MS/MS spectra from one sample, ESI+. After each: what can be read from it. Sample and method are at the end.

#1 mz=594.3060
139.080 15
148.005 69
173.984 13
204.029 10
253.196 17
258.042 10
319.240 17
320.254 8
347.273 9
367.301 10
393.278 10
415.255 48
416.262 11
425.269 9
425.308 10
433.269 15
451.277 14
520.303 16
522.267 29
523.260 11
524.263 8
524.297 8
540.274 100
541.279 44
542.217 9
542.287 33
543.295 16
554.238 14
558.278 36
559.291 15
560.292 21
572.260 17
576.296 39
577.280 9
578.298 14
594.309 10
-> Ion formula probably C29H49NNaO8S+. It comes off at 4.6 min.
Peak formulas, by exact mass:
  594.309 = precursor
  577.280 = C29H46NaO8S+ loss of NH3
  576.296 = C29H47NNaO7S+ loss of H2O
  415.255 = C22H39O5S+ loss of C7H10NNaO3
  173.984 = C3H5NNaO4S+

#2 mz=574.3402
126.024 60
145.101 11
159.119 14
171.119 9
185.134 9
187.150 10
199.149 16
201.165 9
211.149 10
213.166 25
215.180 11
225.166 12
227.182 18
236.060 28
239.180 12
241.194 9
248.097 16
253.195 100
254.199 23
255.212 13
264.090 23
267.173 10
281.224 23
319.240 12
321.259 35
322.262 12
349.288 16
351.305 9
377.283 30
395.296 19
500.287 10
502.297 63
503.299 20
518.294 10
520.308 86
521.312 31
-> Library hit: CC(CCC(O)C(C)C(=O)NCCS(=O)(=O)O)C1CCC2C3C(O)CC4CC(O)CCC4(C)C3CC(O)C12C; C29H51NO8S; [M+H]+. No standard was run, so an isomer is possible. It comes off at 4.6 min.
Peak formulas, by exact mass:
  377.283 = C27H37O+ loss of C2H15NO7S
  351.305 = C26H39+
  349.288 = C26H37+
  267.173 = C19H23O+
  255.212 = C19H27+
  253.195 = C19H25+
  248.097 = C10H18NO4S+
  239.180 = C18H23+
  236.060 = C8H14NO5S+
  227.182 = C17H23+
  225.166 = C17H21+
  215.180 = C16H23+
  213.166 = C16H21+
  211.149 = C16H19+
  201.165 = C15H21+
  199.149 = C15H19+
  187.150 = C14H19+
  185.134 = C14H17+
  171.119 = C13H15+
  145.101 = C11H13+
  126.024 = C2H8NO3S+

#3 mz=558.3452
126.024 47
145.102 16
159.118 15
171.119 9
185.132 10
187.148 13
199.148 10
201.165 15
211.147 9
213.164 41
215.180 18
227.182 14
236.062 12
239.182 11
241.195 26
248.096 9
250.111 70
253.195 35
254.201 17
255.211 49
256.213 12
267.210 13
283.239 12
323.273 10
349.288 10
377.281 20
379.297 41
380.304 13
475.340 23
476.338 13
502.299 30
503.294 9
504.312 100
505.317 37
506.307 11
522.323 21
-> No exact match. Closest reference: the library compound, CC(CCC(O)C(C)C(=O)NCCS(=O)(=O)O)C1CCC2C3C(O)CC4CC(O)CCC4(C)C3CC(O)C12C ([M+H]+ 574.3408), shifted by -15.9949 (-O). Formula C29H51NO7S, [M+H]+. The link is tentative. It comes off at 4.8 min.
Peak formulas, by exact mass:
  522.323 = C29H48NO5S+ loss of 2 H2O
  380.304 = C19H42NO6+ loss of C10H10OS
  349.288 = C26H37+
  267.210 = C20H27+
  255.211 = C19H27+
  253.195 = C19H25+
  248.096 = C10H18NO4S+
  241.195 = C18H25+
  215.180 = C16H23+
  213.164 = C16H21+
  201.165 = C15H21+
  199.148 = C15H19+
  187.148 = C14H19+
  185.132 = C14H17+
  171.119 = C13H15+
  159.118 = C12H15+
  145.102 = C11H13+

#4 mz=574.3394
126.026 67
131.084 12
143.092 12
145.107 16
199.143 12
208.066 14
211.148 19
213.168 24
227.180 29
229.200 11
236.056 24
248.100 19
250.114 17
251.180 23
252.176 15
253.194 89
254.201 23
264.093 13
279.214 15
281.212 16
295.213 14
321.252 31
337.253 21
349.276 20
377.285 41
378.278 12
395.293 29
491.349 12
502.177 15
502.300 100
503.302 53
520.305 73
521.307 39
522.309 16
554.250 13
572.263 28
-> C29H51NO8S, [M+H]+: CC(CCC(O)C(C)C(=O)NCCS(=O)(=O)O)C1CCC2C3C(O)CC4CC(O)CCC4(C)C3CC(O)C12C or an isomer (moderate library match). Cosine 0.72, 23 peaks. It comes off at 4.4 min.
Peak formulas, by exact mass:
  503.302 = C26H47O7S+ loss of C3H5NO
  502.300 = C29H44NO4S+ loss of H8O4
  395.293 = C27H39O2+ loss of C2H13NO6S
  377.285 = C27H37O+ loss of C2H15NO7S
  264.093 = C10H18NO5S+
  253.194 = C19H25+
  227.180 = C17H23+
  213.168 = C13H25S+
  211.148 = C16H19+

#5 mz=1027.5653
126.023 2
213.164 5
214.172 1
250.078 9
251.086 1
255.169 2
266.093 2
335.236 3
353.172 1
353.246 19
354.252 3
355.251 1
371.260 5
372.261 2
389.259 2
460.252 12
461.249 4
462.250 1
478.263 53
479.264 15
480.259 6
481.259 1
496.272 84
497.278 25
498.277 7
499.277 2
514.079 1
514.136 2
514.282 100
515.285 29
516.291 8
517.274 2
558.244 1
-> Composition C52H87N2O14S2+; not identified further. It comes off at 4.2 min.
Peak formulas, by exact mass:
  213.164 = C16H21+

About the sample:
Source given for the study: animalia
Mass spectrometer: maXis
Preparation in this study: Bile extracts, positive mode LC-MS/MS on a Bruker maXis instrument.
Method: positive mode LC-MS/MS, maXis
Material: bile
Dataset: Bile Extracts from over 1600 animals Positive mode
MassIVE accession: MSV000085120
